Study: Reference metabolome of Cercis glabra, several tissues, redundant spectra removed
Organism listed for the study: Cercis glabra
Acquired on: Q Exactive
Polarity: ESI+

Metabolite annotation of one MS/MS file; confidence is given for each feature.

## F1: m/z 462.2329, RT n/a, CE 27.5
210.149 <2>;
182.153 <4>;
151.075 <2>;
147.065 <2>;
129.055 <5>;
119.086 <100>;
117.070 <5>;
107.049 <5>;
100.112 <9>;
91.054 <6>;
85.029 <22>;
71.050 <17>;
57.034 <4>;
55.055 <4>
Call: Ion C21H36NO10+, likely [M+NH4]+ of C21H32O10; structure open. (p = 0.99).
Assigned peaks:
57.034 C3H5O+
71.050 C4H7O+
85.029 C4H5O2+
91.054 C7H7+
107.049 C7H7O+
117.070 C9H9+
119.086 C9H11+
129.055 C6H9O3+

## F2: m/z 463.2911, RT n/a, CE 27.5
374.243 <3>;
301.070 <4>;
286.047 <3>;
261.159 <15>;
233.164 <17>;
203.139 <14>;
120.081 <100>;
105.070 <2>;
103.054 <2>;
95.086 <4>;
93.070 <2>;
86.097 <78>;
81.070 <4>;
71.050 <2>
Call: Ion C24H39N4O5+, likely [M+H]+ of C24H38N4O5; structure open. Likely class: Polypeptides. (p = 0.97).
Assigned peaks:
86.097 C5H12N+
95.086 C7H11+
120.081 C8H10N+
203.139 C9H19N2O3+
233.164 C14H21N2O+
261.159 C15H21N2O2+

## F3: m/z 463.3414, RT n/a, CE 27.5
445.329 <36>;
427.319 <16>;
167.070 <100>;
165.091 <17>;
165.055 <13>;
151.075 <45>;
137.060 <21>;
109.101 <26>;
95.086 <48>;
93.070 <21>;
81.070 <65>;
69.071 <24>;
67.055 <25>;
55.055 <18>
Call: The ion is C28H47O5+. (p = 0.99).
Assigned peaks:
55.055 C4H7+
67.055 C5H7+
69.071 C5H9+
81.070 C6H9+
93.070 C7H9+
95.086 C7H11+
109.101 C8H13+
137.060 C8H9O2+
151.075 C9H11O2+
165.055 C9H9O3+
165.091 C10H13O2+
167.070 C9H11O3+

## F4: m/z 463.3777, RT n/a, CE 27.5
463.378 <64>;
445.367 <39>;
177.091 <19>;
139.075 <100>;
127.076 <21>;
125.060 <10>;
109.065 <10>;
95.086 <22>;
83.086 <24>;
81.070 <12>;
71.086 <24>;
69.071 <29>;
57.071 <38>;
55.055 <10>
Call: The ion is C29H51O4+. (p = 0.98).
Structure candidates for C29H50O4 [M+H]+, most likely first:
CC1=C(C)C(=O)C2(CCC(C)(O)CCCC(C)CCCC(C)CCCC(C)C)OC2(C)C1=O, p=0.13
Alpha-Tocospiro A, CC(=O)C1(O)C(C)=C(C)C(=O)C12CCC(C)(CCCC(C)CCCC(C)CCCC(C)C)O2, p=0.13
CC1=C(CCC(C)(O)CCCC(C)CCCC(C)CCCC(C)C)C(=O)C2(C)OC2(C)C1=O, p=0.10
CC1=C2CCC(C)(CCCC(C)CCCC(C)CCCC(C)C)OC23OC3(C)C(C)(O)C1=O, p=0.08
CC1=C(C)C(=O)C2(C)OC(C)(CCCC(C)CCCC(C)CCCC(C)C)CCC2(O)C1=O, p=0.07
none of these, p=0.49
Assigned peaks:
55.055 C4H7+
57.071 C4H9+
69.071 C5H9+
71.086 C5H11+
81.070 C6H9+
83.086 C6H11+
95.086 C7H11+
109.065 C7H9O+
125.060 C7H9O2+
127.076 C7H11O2+
139.075 C8H11O2+
177.091 C11H13O2+
445.367 C29H49O3+ (loss of H2O)
463.378 C29H51O4+ precursor

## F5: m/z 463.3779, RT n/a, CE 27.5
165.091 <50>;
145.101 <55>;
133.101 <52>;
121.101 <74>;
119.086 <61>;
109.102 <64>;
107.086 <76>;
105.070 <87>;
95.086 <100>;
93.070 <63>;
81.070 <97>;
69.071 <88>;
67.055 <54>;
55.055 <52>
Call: Ion C29H51O4+, likely [M+H]+ of C29H50O4; structure open. (p = 0.81).
Assigned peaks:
55.055 C4H7+
67.055 C5H7+
69.071 C5H9+
81.070 C6H9+
93.070 C7H9+
95.086 C7H11+
105.070 C8H9+
107.086 C8H11+
109.102 C8H13+
119.086 C9H11+
121.101 C9H13+
133.101 C10H13+
145.101 C11H13+
165.091 C10H13O2+
